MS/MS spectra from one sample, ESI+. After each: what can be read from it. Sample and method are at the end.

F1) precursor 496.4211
strong (>30%): 89.0596 283.1750 [C12H27O7+] 133.0859
medium (5-30%): 177.1122 195.1225 [C8H19O5+] 239.1489 [C10H23O6+]
weak (<5%): 103.0389 [C4H7O3+] 87.0440 [C4H7O2+] 197.1898
ID: Likely formula C26H54O7 ([M+NH4]+, ion C26H58NO7+). Class: Organooxygen compounds. Estimated probability 0.92. Elutes at 11.2 min.
Candidates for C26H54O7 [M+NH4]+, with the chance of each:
3,6,9,12,15,18-Hexaoxadotriacontan-1-ol, CCCCCCCCCCCCCCOCCOCCOCCOCCOCCOCCO: 0.30
CCCCCCCCCCCCC(C)OCCOCCOCCOCCOCCOCCO (in silico): 0.07
other: 0.63

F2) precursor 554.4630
strong (>30%): 89.0593 327.2014 [C14H31O8+] 133.0856
medium (5-30%): 554.4627 [C29H64NO8+ (precursor)] 177.1120 87.0436 [C4H7O2+] 283.1752 [C12H27O7+] 239.1490 [C10H23O6+]
weak (<5%): 221.1384 131.0703
ID: Likely formula C29H60O8 ([M+NH4]+, ion C29H64NO8+). Estimated probability 0.99. Elutes at 11.2 min.
Candidates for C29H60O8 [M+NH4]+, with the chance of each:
CCCCCCCCCCCCCCCOCCOCCOCCOCCOCCOCCOCCO: 0.24
CCCCCCCCCCCCCC(C)OCCOCCOCCOCCOCCOCCOCCO (in silico): 0.06
other: 0.70

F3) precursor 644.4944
strong (>30%): 89.0596 [C4H9O2+] 133.0860
medium (5-30%): 459.2805 [C20H43O11+] 177.1125 [C8H17O4+] 87.0440 [C4H7O2+]
weak (<5%): 221.1389 [C10H21O5+] 131.0704 [C6H11O3+] 415.2545 [C18H39O10+] 644.4949 [C32H70NO11+ (precursor)] 371.2279 [C16H35O9+]
ID: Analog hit: Polidocanol | CCCCCCCCCCCCOCCOCCOCCOCCOCCOCCOCCOCCOCCO | [M+NH4]+ | delta +44.0262 | +C2H4O. So [M+NH4]+ of C32H66O11. Treat the relationship as a lead only. Elutes at 11.2 min.

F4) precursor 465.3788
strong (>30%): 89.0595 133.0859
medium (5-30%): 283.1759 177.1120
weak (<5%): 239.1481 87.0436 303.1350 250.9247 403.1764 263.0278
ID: Likely formula C25H52O7 ([M+H]+, ion C25H53O7+). Estimated probability 0.99. Elutes at 11.4 min.
Candidates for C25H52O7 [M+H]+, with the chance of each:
CCCCCCCCCCCCCOCCOCCOCCOCCOCCOCCO: 0.18
CCCCCCCCCCCC(C)OCCOCCOCCOCCOCCOCCO (in silico): 0.09
other: 0.73

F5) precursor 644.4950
strong (>30%): 89.0596 [C4H9O2+] 133.0859
medium (5-30%): 459.2802 [C20H43O11+] 177.1123 [C8H17O4+] 87.0439 [C4H7O2+]
weak (<5%): 221.1386 [C10H21O5+] 415.2539 [C18H39O10+] 131.0703 [C6H11O3+] 371.2278 [C16H35O9+] 644.4949 [C32H70NO11+ (precursor)]
ID: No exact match. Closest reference: Polidocanol, CCCCCCCCCCCCOCCOCCOCCOCCOCCOCCOCCOCCOCCO ([M+NH4]+ 600.4681), shifted by +44.0262 (+C2H4O). So [M+NH4]+ of C32H66O11. Treat the relationship as a lead only. Elutes at 11.5 min.

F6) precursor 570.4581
strong (>30%): 89.0596 [C4H9O2+] 133.0859 371.2273 [C16H35O9+]
medium (5-30%): 177.1123 [C8H17O4+]
weak (<5%): 283.1755 [C12H27O7+] 327.2014 [C14H31O8+] 87.0439 [C4H7O2+] 221.1386
ID: Likely formula C29H60O9 ([M+NH4]+, ion C29H64NO9+). Estimated probability 0.96. Elutes at 11.5 min.
Candidates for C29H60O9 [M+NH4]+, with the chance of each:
CCCCCCCCCCCC(C)OCCOCCOCCOCCOCCOCCOCCOCCO: 0.26
CCCCCCCCCCCCCOCCOCCOCCOCCOCCOCCOCCOCCO: 0.14
CCCCCCCCCCC(CC)OCCOCCOCCOCCOCCOCCOCCOCCO (in silico): 0.04
CCCCCCC(CCCCCC)OCCOCCOCCOCCOCCOCCOCCOCCO (in silico): 0.03
other: 0.53

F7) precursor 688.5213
strong (>30%): 89.0595 [C4H9O2+] 133.0859
medium (5-30%): 503.3063 [C22H47O12+] 177.1124 [C8H17O4+] 87.0439 [C4H7O2+]
weak (<5%): 221.1387 [C10H21O5+] 131.0703 [C6H11O3+] 688.5215 [C34H74NO12+ (precursor)]
ID: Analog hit: Polidocanol | CCCCCCCCCCCCOCCOCCOCCOCCOCCOCCOCCOCCOCCO | [M+NH4]+ | delta +88.0524 | +C4H8O2. Formula C34H70O12, [M+NH4]+. The formula is firmer than the structure. Elutes at 11.6 min.

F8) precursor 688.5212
strong (>30%): 89.0595 [C4H9O2+] 133.0859
medium (5-30%): 503.3068 [C22H47O12+] 177.1124 [C8H17O4+] 87.0439 [C4H7O2+]
weak (<5%): 221.1388 [C10H21O5+] 131.0703 [C6H11O3+] 688.5219 [C34H74NO12+ (precursor)] 283.1757 [C12H27O7+] 459.2804 [C20H43O11+] 265.1649 [C12H25O6+]
ID: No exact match. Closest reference: Polidocanol, CCCCCCCCCCCCOCCOCCOCCOCCOCCOCCOCCOCCOCCO ([M+NH4]+ 600.4681), shifted by +88.0524 (+C4H8O2). Likely C34H70O12, observed as [M+NH4]+. The scaffold is a hypothesis. Elutes at 11.5 min.

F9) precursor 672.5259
strong (>30%): 89.0595 [C4H9O2+] 133.0858
medium (5-30%): 459.2799 [C20H43O11+] 177.1122 [C8H17O4+] 87.0438 [C4H7O2+]
weak (<5%): 221.1383 672.5231 [C34H74NO11+ (precursor)] 415.2537 283.1754 371.2276 131.0702
ID: Likely formula C34H70O11 ([M+NH4]+, ion C34H74NO11+). Class: Organooxygen compounds. Estimated probability 0.93. Elutes at 11.2 min.
Candidates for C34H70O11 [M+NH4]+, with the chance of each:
CCCCCCCCCCCCCCOCCOCCOCCOCCOCCOCCOCCOCCOCCOCCO: 0.28
CCCCCCCCCCCCC(C)OCCOCCOCCOCCOCCOCCOCCOCCOCCOCCO (in silico): 0.05
other: 0.67

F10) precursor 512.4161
strong (>30%): 89.0595 [C4H9O2+] 133.0858 327.2012 [C14H31O8+]
medium (5-30%): 177.1122 [C8H17O4+] 283.1753 [C12H27O7+]
weak (<5%): 239.1489 [C10H23O6+] 221.1384 87.0439
ID: Likely formula C26H54O8 ([M+NH4]+, ion C26H58NO8+). Estimated probability 0.96. Elutes at 11.2 min.
Candidates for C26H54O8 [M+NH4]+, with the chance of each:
Dodecylheptaglycol, CCCCCCCCCCCCOCCOCCOCCOCCOCCOCCOCCO: 0.30
CCCCCCCCCCC(C)OCCOCCOCCOCCOCCOCCOCCO (in silico): 0.05
other: 0.65

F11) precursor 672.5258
strong (>30%): 89.0595 [C4H9O2+] 133.0859
medium (5-30%): 459.2802 [C20H43O11+] 177.1123 [C8H17O4+] 87.0439 [C4H7O2+]
weak (<5%): 221.1386 415.2543 672.5257 [C34H74NO11+ (precursor)] 131.0703 371.2277 265.1647
ID: Likely formula C34H70O11 ([M+NH4]+, ion C34H74NO11+). Estimated probability 0.93. Elutes at 11.3 min.
Candidates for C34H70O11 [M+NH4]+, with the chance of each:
CCCCCCCCCCCCCCOCCOCCOCCOCCOCCOCCOCCOCCOCCOCCO: 0.28
CCCCCCCCCCCCC(C)OCCOCCOCCOCCOCCOCCOCCOCCOCCOCCO (in silico): 0.05
other: 0.67

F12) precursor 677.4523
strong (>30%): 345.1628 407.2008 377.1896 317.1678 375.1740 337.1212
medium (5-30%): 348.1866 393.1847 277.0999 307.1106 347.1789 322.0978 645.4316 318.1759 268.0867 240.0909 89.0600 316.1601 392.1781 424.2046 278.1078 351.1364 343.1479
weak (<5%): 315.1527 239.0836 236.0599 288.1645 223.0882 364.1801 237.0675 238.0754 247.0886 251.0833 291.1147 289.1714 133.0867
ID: Not annotated. Elutes at 11.5 min.

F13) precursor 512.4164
strong (>30%): 89.0596 [C4H9O2+] 133.0860 327.2019 [C14H31O8+]
medium (5-30%): 177.1124 [C8H17O4+]
weak (<5%): 283.1758 239.1492 [C10H23O6+] 87.0440 221.1387
ID: Likely formula C26H54O8 ([M+NH4]+, ion C26H58NO8+). Estimated probability 0.96. Elutes at 11.4 min.
Candidates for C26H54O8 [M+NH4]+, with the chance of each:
Dodecylheptaglycol, CCCCCCCCCCCCOCCOCCOCCOCCOCCOCCOCCO: 0.30
CCCCCCCCCCC(C)OCCOCCOCCOCCOCCOCCOCCO (in silico): 0.05
other: 0.65

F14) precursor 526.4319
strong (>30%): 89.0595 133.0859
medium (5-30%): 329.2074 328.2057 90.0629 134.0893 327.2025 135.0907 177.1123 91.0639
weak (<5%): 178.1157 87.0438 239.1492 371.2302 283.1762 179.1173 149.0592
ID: Likely formula C27H56O8 ([M+NH4]+, ion C27H60NO8+). Estimated probability 0.91. Elutes at 11.6 min.
Candidates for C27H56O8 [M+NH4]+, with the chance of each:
CCCCCCCCCCCCCOCCOCCOCCOCCOCCOCCOCCO: 0.18
CCCCCCCCCCCC(C)OCCOCCOCCOCCOCCOCCOCCO (in silico): 0.06
other: 0.76

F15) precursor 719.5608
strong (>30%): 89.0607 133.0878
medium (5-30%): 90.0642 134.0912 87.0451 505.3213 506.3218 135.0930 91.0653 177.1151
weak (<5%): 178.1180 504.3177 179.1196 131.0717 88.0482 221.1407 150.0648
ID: No annotation. Elutes at 11.3 min.

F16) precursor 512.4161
strong (>30%): 89.0596 [C4H9O2+] 133.0860 327.2016 [C14H31O8+]
medium (5-30%): 177.1123 [C8H17O4+]
weak (<5%): 283.1756 [C12H27O7+] 239.1491 [C10H23O6+] 87.0440 221.1386
ID: Likely formula C26H54O8 ([M+NH4]+, ion C26H58NO8+). Estimated probability 0.96. Elutes at 11.5 min.
Candidates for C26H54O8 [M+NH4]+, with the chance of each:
Dodecylheptaglycol, CCCCCCCCCCCCOCCOCCOCCOCCOCCOCCOCCO: 0.30
CCCCCCCCCCC(C)OCCOCCOCCOCCOCCOCCOCCO (in silico): 0.05
other: 0.65

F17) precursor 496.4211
strong (>30%): 89.0595 283.1750 [C12H27O7+] 133.0858
medium (5-30%): 177.1120 195.1224 [C8H19O5+]
weak (<5%): 239.1487 [C10H23O6+] 87.0438 103.0387 197.1897
ID: Likely formula C26H54O7 ([M+NH4]+, ion C26H58NO7+). Estimated probability 0.92. Elutes at 11.3 min.
Candidates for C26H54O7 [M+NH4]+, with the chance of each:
3,6,9,12,15,18-Hexaoxadotriacontan-1-ol, CCCCCCCCCCCCCCOCCOCCOCCOCCOCCOCCO: 0.30
CCCCCCCCCCCCC(C)OCCOCCOCCOCCOCCOCCO (in silico): 0.07
other: 0.63

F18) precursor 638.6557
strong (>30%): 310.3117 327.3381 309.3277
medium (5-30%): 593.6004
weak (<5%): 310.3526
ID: No annotation. Elutes at 11.2 min.

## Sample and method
Source: Amycolatopsis japonicum
Acquired on: Orbitrap ID-X
Preparation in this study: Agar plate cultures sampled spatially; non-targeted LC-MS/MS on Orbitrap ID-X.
Setting: agar plate
Dataset: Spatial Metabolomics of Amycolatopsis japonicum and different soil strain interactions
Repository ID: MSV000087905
